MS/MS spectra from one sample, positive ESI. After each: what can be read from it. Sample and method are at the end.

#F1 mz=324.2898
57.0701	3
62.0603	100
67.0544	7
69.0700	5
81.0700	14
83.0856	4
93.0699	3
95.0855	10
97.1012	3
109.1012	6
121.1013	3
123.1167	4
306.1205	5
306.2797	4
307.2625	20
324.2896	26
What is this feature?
[M+H]+ of NAE 18:2, C20H37NO2. (p = 0.95). It comes off at 395 s.
Peak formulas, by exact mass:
62.0603 = C2H8NO+
67.0544 = C5H7+
69.0700 = C5H9+
81.0700 = C6H9+
83.0856 = C6H11+
95.0855 = C7H11+
109.1012 = C8H13+
307.2625 = C20H35O2+ (NH3 lost)
324.2896 = C20H38NO2+ (precursor)

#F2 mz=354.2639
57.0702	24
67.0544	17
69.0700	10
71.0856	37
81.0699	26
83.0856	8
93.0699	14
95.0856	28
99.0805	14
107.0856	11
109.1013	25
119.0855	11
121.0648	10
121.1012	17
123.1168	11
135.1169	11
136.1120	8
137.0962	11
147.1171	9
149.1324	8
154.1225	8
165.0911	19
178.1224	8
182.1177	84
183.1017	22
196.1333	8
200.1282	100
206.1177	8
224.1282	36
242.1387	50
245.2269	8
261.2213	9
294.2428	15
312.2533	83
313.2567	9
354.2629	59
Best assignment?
The ion is C20H36NO4+. (p = 1.00). It comes off at 393 s.
Peak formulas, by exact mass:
57.0702 = C4H9+
67.0544 = C5H7+
69.0700 = C5H9+
71.0856 = C5H11+
81.0699 = C6H9+
83.0856 = C6H11+
93.0699 = C7H9+
95.0856 = C7H11+
99.0805 = C6H11O+
107.0856 = C8H11+
109.1013 = C8H13+
119.0855 = C9H11+
121.0648 = C8H9O+
121.1012 = C9H13+
123.1168 = C9H15+
135.1169 = C10H15+
136.1120 = C9H14N+
137.0962 = C9H13O+
147.1171 = C11H15+
149.1324 = C11H17+
154.1225 = C9H16NO+
165.0911 = C10H13O2+ (C10H23NO2 lost)
178.1224 = C11H16NO+ (C9H20O3 lost)
182.1177 = C10H16NO2+ (C10H20O2 lost)
183.1017 = C10H15O3+ (C10H21NO lost)
196.1333 = C11H18NO2+ (C9H18O2 lost)
200.1282 = C10H18NO3+ (C10H18O lost)
224.1282 = C12H18NO3+ (C8H18O lost)
242.1387 = C12H20NO4+ (C8H16 lost)
245.2269 = C18H29+ (C2H7NO4 lost)
261.2213 = C18H29O+ (C2H7NO3 lost)
294.2428 = C18H32NO2+ (C2H4O2 lost)
312.2533 = C18H34NO3+ (C2H2O lost)
354.2629 = C20H36NO4+ (precursor)

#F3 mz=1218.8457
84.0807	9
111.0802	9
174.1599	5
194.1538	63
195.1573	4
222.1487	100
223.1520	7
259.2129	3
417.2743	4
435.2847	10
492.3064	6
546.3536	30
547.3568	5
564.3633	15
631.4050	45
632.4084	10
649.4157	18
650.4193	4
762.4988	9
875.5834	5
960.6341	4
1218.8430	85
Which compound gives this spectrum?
Leucinostatin A, C62H111N11O13, [M+H]+, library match (level 2). SMILES CCC(=O)CC(O)CC(C)CC(NC(=O)C1CC(C)CN1C(=O)C=CC(C)CC)C(=O)NC(C(=O)NC(C)(C)C(=O)NC(CC(C)C)C(=O)NC(CC(C)C)C(=O)NC(C)(C)C(=O)NC(C)(C)C(=O)NCCC(=O)NC(C)CN(C)C)C(O)C(C)C No standard was run, so an isomer is possible. Belongs to Peptidomimetics. It comes off at 400 s.
Peak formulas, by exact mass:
111.0802 = C7H11O+
174.1599 = C8H20N3O+
194.1538 = C12H20NO+
222.1487 = C13H20NO2+
417.2743 = C24H37N2O4+
435.2847 = C24H39N2O5+
492.3064 = C26H42N3O6+
1218.8430 = C62H112N11O13+ (precursor)

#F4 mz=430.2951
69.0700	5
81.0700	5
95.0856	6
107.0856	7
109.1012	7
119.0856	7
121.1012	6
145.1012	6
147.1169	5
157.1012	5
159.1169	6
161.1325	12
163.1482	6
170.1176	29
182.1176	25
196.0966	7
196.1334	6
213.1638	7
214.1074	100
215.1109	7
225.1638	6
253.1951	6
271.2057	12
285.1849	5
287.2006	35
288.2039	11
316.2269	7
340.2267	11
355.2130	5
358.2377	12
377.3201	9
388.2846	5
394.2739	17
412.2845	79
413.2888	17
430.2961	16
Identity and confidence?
[M+H]+ of C26H39NO4; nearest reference c1(O)c(C(=O)C2C3C(C)CC(C)CC3C=CC2C2(C)OC2C)c(O)n(C)c1C(C)CC, or a close isomer. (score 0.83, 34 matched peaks). It comes off at 393 s.
Peak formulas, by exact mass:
69.0700 = C5H9+
81.0700 = C6H9+
95.0856 = C7H11+
107.0856 = C8H11+
109.1012 = C8H13+
119.0856 = C9H11+
121.1012 = C9H13+
145.1012 = C11H13+
147.1169 = C11H15+
159.1169 = C12H15+
161.1325 = C12H17+
163.1482 = C12H19+
170.1176 = C9H16NO2+
182.1176 = C10H16NO2+
196.0966 = C10H14NO3+
196.1334 = C11H18NO2+
213.1638 = C16H21+
214.1074 = C10H16NO4+
225.1638 = C17H21+
285.1849 = C19H25O2+ (C7H15NO2 lost)
316.2269 = C20H30NO2+ (C6H10O2 lost)
340.2267 = C22H30NO2+ (C4H10O2 lost)
358.2377 = C22H32NO3+ (C4H8O lost)
388.2846 = C24H38NO3+ (C2H2O lost)
394.2739 = C26H36NO2+ (2 H2O lost)
412.2845 = C26H38NO3+ (H2O lost)
430.2961 = C26H40NO4+ (precursor)

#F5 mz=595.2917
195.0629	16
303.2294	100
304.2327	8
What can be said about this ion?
No annotation. It comes off at 400 s.

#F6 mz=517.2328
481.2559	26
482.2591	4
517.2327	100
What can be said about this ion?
Ion C27H39ClNaO6+, likely [M+Na]+ of C27H39ClO6; structure open. (p = 0.97). It comes off at 397 s.
Peak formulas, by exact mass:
481.2559 = C27H38NaO6+ (HCl lost)
517.2327 = C27H39ClNaO6+ (precursor)

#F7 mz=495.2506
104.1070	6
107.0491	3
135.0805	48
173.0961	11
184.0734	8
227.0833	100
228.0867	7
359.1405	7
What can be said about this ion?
Ion C27H40ClO6+, likely [M+H]+ of C27H39ClO6; structure open. Class: Benzene and substituted derivatives. (p = 0.97). It comes off at 397 s.
Possible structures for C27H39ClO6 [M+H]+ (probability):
CCCCOCCOCC(O)COc1ccc(C(C)(C)c2ccc(OCC(O)CCl)cc2)cc1 (in silico) (22%)
something else (78%)
Peak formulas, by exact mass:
135.0805 = C9H11O+
173.0961 = C12H13O+
227.0833 = C12H16ClO2+

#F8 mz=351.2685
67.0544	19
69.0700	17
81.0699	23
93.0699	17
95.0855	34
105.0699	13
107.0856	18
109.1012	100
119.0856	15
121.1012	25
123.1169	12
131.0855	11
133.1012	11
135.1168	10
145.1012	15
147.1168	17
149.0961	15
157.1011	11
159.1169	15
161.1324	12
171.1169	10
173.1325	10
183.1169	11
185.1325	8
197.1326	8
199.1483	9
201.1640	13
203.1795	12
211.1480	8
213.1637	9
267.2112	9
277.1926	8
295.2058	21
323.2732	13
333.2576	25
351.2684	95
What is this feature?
The ion is C25H35O+. Class: Prenol lipids. (p = 1.00). It comes off at 407 s.
Peak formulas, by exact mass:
67.0544 = C5H7+
69.0700 = C5H9+
81.0699 = C6H9+
93.0699 = C7H9+
95.0855 = C7H11+
105.0699 = C8H9+
107.0856 = C8H11+
109.1012 = C8H13+
119.0856 = C9H11+
121.1012 = C9H13+
123.1169 = C9H15+
131.0855 = C10H11+
133.1012 = C10H13+
135.1168 = C10H15+
145.1012 = C11H13+
147.1168 = C11H15+
149.0961 = C10H13O+
157.1011 = C12H13+ (C13H22O lost)
159.1169 = C12H15+ (C13H20O lost)
161.1324 = C12H17+ (C13H18O lost)
171.1169 = C13H15+ (C12H20O lost)
173.1325 = C13H17+ (C12H18O lost)
183.1169 = C14H15+ (C11H20O lost)
185.1325 = C14H17+ (C11H18O lost)
197.1326 = C15H17+ (C10H18O lost)
199.1483 = C15H19+ (C10H16O lost)
201.1640 = C15H21+ (C10H14O lost)
203.1795 = C15H23+ (C10H12O lost)
211.1480 = C16H19+ (C9H16O lost)
213.1637 = C16H21+ (C9H14O lost)
267.2112 = C20H27+ (C5H8O lost)
295.2058 = C21H27O+ (C4H8 lost)
323.2732 = C24H35+ (CO lost)
333.2576 = C25H33+ (H2O lost)
351.2684 = C25H35O+ (precursor)

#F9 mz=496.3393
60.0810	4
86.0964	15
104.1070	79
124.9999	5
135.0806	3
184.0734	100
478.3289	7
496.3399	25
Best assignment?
lysophosphatidylcholine; LPC 16:0; C24H50NO7P; [M+H]+. It comes off at 391 s.
Peak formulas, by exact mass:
60.0810 = C3H10N+
86.0964 = C5H12N+
104.1070 = C5H14NO+
124.9999 = C2H6O4P+
184.0734 = C5H15NO4P+
478.3289 = C24H49NO6P+ (H2O lost)
496.3399 = C24H51NO7P+ (precursor)

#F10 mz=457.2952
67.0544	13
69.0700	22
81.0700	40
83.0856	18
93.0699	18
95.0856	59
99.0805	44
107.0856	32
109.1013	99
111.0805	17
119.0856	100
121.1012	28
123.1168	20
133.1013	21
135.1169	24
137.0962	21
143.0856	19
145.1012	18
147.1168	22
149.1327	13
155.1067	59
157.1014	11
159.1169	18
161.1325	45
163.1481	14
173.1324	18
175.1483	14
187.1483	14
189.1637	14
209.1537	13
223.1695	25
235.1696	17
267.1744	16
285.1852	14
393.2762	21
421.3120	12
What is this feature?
The ion is C28H41O5+. Class: Steroids and steroid derivatives. (p = 1.00). It comes off at 392 s.
Peak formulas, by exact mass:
67.0544 = C5H7+
69.0700 = C5H9+
81.0700 = C6H9+
83.0856 = C6H11+
93.0699 = C7H9+
95.0856 = C7H11+
99.0805 = C6H11O+
107.0856 = C8H11+
109.1013 = C8H13+
111.0805 = C7H11O+
119.0856 = C9H11+
121.1012 = C9H13+
123.1168 = C9H15+
133.1013 = C10H13+
135.1169 = C10H15+
137.0962 = C9H13O+
143.0856 = C11H11+
145.1012 = C11H13+
147.1168 = C11H15+
149.1327 = C11H17+
155.1067 = C9H15O2+
157.1014 = C12H13+
159.1169 = C12H15+
161.1325 = C12H17+
163.1481 = C12H19+
173.1324 = C13H17+
175.1483 = C13H19+
187.1483 = C14H19+
189.1637 = C14H21+
209.1537 = C13H21O2+
223.1695 = C14H23O2+
235.1696 = C15H23O2+
267.1744 = C19H23O+ (C9H18O4 lost)
285.1852 = C19H25O2+ (C9H16O3 lost)

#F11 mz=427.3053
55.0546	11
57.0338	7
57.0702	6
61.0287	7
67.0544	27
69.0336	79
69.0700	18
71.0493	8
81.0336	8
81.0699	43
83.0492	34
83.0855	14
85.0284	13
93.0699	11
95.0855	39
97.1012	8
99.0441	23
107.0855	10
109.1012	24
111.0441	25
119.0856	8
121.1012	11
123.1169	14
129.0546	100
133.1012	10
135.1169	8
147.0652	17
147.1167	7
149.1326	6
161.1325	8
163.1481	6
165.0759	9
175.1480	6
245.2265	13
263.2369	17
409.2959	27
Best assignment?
The ion is C24H43O6+. Class: Fatty Acyls. (p = 0.96). It comes off at 406 s.
Possible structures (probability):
CCCCCC=CCC=CCCCCCCCC(=O)OC(CO)C1OCC(O)C1O as [M+H]+ (9%)
CCCCCCC(O)CC=CCCCCCCCC(=O)OC(CO)C1OCC(O)C1O as [M+H-H2O]+ (4%)
something else (87%)
Peak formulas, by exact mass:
55.0546 = C4H7+
57.0338 = C3H5O+
57.0702 = C4H9+
61.0287 = C2H5O2+
67.0544 = C5H7+
69.0336 = C4H5O+
69.0700 = C5H9+
71.0493 = C4H7O+
81.0336 = C5H5O+
81.0699 = C6H9+
83.0492 = C5H7O+
83.0855 = C6H11+
85.0284 = C4H5O2+
93.0699 = C7H9+
95.0855 = C7H11+
97.1012 = C7H13+
99.0441 = C5H7O2+
107.0855 = C8H11+
109.1012 = C8H13+
111.0441 = C6H7O2+
119.0856 = C9H11+
121.1012 = C9H13+
123.1169 = C9H15+
129.0546 = C6H9O3+
133.1012 = C10H13+
135.1169 = C10H15+
147.0652 = C6H11O4+
147.1167 = C11H15+
149.1326 = C11H17+
161.1325 = C12H17+
163.1481 = C12H19+
165.0759 = C6H13O5+
175.1480 = C13H19+
245.2265 = C18H29+ (C6H14O6 lost)
263.2369 = C18H31O+ (C6H12O5 lost)
409.2959 = C24H41O5+ (H2O lost)

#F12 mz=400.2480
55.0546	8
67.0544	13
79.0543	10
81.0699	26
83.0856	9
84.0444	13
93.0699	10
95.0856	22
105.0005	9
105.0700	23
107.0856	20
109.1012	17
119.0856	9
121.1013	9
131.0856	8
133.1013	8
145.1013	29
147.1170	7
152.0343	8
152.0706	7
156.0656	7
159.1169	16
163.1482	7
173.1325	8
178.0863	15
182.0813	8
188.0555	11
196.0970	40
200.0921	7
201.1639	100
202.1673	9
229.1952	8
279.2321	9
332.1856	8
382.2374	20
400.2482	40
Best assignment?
Level 3: C24H33NO4 | [M+H]+ | Altersetin or isomer | CC=CC=CC1C=CC2CC(C)CCC2C1(C)C(O)=C1C(=O)C(C(C)O)N=C1O Could also be CC=CC=CC1C=CC2CC(C)CCC2C1(C)C(=O)c1c(O)[nH]c(C(C)O)c1O. (Organoheterocyclic compounds > Pyrrolines). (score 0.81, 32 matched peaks). It comes off at 412 s.
Peak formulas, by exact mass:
79.0543 = C6H7+
81.0699 = C6H9+
84.0444 = C4H6NO+
93.0699 = C7H9+
95.0856 = C7H11+
105.0700 = C8H9+
107.0856 = C8H11+
109.1012 = C8H13+
119.0856 = C9H11+
121.1013 = C9H13+
131.0856 = C10H11+
133.1013 = C10H13+
145.1013 = C11H13+
147.1170 = C11H15+
152.0343 = C7H6NO3+
152.0706 = C8H10NO2+
156.0656 = C7H10NO3+
159.1169 = C12H15+
163.1482 = C12H19+
173.1325 = C13H17+
178.0863 = C10H12NO2+
182.0813 = C9H12NO3+
196.0970 = C10H14NO3+
201.1639 = C15H21+ (C9H13NO4 lost)
332.1856 = C19H26NO4+ (C5H8 lost)
382.2374 = C24H32NO3+ (H2O lost)
400.2482 = C24H34NO4+ (precursor)

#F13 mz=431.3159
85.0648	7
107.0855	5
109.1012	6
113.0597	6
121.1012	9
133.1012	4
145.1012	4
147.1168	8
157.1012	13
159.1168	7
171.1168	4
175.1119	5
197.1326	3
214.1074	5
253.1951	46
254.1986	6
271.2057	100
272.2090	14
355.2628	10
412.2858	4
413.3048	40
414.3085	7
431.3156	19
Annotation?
The ion is C27H43O4+. Class: Steroids and steroid derivatives. (p = 1.00). It comes off at 399 s.
Peak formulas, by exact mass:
85.0648 = C5H9O+
107.0855 = C8H11+
109.1012 = C8H13+
113.0597 = C6H9O2+
121.1012 = C9H13+
133.1012 = C10H13+
147.1168 = C11H15+
157.1012 = C12H13+
159.1168 = C12H15+
175.1119 = C12H15O+
253.1951 = C19H25+ (C8H18O4 lost)
271.2057 = C19H27O+ (C8H16O3 lost)
355.2628 = C24H35O2+ (C3H8O2 lost)
413.3048 = C27H41O3+ (H2O lost)
431.3156 = C27H43O4+ (precursor)

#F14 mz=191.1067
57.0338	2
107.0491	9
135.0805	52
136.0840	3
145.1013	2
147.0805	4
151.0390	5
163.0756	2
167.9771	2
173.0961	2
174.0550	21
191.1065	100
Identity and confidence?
The ion is C12H15O2+. (p = 1.00). It comes off at 402 s.
Peak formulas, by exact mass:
57.0338 = C3H5O+ (C9H10O lost)
107.0491 = C7H7O+ (C5H8O lost)
135.0805 = C9H11O+ (C3H4O lost)
147.0805 = C10H11O+ (C2H4O lost)
191.1065 = C12H15O2+ (precursor)

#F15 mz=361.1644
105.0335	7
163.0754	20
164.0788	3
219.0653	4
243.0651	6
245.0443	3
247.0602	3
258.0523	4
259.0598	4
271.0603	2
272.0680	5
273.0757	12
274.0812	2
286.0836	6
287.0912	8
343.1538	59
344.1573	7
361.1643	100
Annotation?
The ion is C20H25O6+. (p = 1.00). It comes off at 407 s.
Peak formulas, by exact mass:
105.0335 = C7H5O+
163.0754 = C10H11O2+ (C10H14O4 lost)
219.0653 = C12H11O4+ (C8H14O2 lost)
243.0651 = C14H11O4+ (C6H14O2 lost)
245.0443 = C13H9O5+ (C7H16O lost)
247.0602 = C13H11O5+ (C7H14O lost)
259.0598 = C14H11O5+ (C6H14O lost)
273.0757 = C15H13O5+ (C5H12O lost)
287.0912 = C16H15O5+ (C4H10O lost)
343.1538 = C20H23O5+ (H2O lost)
361.1643 = C20H25O6+ (precursor)

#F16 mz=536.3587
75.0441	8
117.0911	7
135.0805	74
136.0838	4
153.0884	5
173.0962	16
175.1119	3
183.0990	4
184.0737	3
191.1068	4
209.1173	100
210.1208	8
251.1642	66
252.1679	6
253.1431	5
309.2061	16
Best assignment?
Ion C30H50NO7+, likely [M+NH4]+ of C30H46O7; structure open. Class: Benzene and substituted derivatives. (p = 0.97). It comes off at 410 s.
Peak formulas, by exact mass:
75.0441 = C3H7O2+
117.0911 = C6H13O2+
135.0805 = C9H11O+
173.0962 = C12H13O+
191.1068 = C12H15O2+
209.1173 = C12H17O3+
251.1642 = C15H23O3+
253.1431 = C14H21O4+
309.2061 = C18H29O4+

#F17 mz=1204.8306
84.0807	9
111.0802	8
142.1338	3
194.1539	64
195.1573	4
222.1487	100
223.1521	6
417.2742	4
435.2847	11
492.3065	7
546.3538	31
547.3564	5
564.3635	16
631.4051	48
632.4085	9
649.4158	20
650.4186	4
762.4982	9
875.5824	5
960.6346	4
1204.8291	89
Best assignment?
C61H109N11O13, [M+H]+: Leucinostatin B or an isomer (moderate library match). CNCC(C)NC(=O)CCNC(=O)C(C)(C)NC(=O)C(C)(C)NC(=O)C(CC(C)C)NC(=O)C(CC(C)C)NC(=O)C(C)(C)NC(=O)C(NC(=O)C(CC(C)CC(O)CC(=O)CC)NC(=O)C1CC(C)CN1C(=O)C=CC(C)CC)C(O)C(C)C. Compound class: Organic acids and derivatives > Carboxylic acids and derivatives. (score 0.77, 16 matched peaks). It comes off at 395 s.
Peak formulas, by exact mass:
84.0807 = C5H10N+
111.0802 = C7H11O+
142.1338 = C7H16N3+
194.1539 = C12H20NO+
222.1487 = C13H20NO2+
417.2742 = C24H37N2O4+
435.2847 = C24H39N2O5+
492.3065 = C26H42N3O6+
1204.8291 = C61H110N11O13+ (precursor)

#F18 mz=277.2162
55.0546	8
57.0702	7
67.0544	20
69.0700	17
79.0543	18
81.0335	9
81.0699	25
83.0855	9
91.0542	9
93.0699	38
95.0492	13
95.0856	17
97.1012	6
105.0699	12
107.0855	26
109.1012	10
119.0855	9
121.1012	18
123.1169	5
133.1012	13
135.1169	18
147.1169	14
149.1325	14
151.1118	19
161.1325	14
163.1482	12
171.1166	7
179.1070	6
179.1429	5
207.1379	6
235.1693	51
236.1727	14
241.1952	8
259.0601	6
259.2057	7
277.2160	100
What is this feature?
The ion is C18H29O2+. (p = 1.00). It comes off at 411 s.
Peak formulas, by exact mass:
55.0546 = C4H7+
57.0702 = C4H9+
67.0544 = C5H7+
69.0700 = C5H9+
79.0543 = C6H7+ (C12H22O2 lost)
81.0335 = C5H5O+ (C13H24O lost)
81.0699 = C6H9+ (C12H20O2 lost)
83.0855 = C6H11+ (C12H18O2 lost)
91.0542 = C7H7+ (C11H22O2 lost)
93.0699 = C7H9+ (C11H20O2 lost)
95.0492 = C6H7O+ (C12H22O lost)
95.0856 = C7H11+ (C11H18O2 lost)
97.1012 = C7H13+ (C11H16O2 lost)
105.0699 = C8H9+ (C10H20O2 lost)
107.0855 = C8H11+ (C10H18O2 lost)
109.1012 = C8H13+ (C10H16O2 lost)
119.0855 = C9H11+ (C9H18O2 lost)
121.1012 = C9H13+ (C9H16O2 lost)
123.1169 = C9H15+ (C9H14O2 lost)
133.1012 = C10H13+ (C8H16O2 lost)
135.1169 = C10H15+ (C8H14O2 lost)
147.1169 = C11H15+ (C7H14O2 lost)
149.1325 = C11H17+ (C7H12O2 lost)
151.1118 = C10H15O+ (C8H14O lost)
161.1325 = C12H17+ (C6H12O2 lost)
163.1482 = C12H19+ (C6H10O2 lost)
179.1070 = C11H15O2+ (C7H14 lost)
179.1429 = C12H19O+ (C6H10O lost)
207.1379 = C13H19O2+ (C5H10 lost)
235.1693 = C15H23O2+ (C3H6 lost)
241.1952 = C18H25+ (2 H2O lost)
259.2057 = C18H27O+ (H2O lost)
277.2160 = C18H29O2+ (precursor)

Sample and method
Sample origin: Alternaria
Acquired on: Q Exactive
Material: fungal culture extract
Time: 3 weeks
Method: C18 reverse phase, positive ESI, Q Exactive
Extract: ethyl acetate
Data set: Chemical and Genetic Fungal Diversity
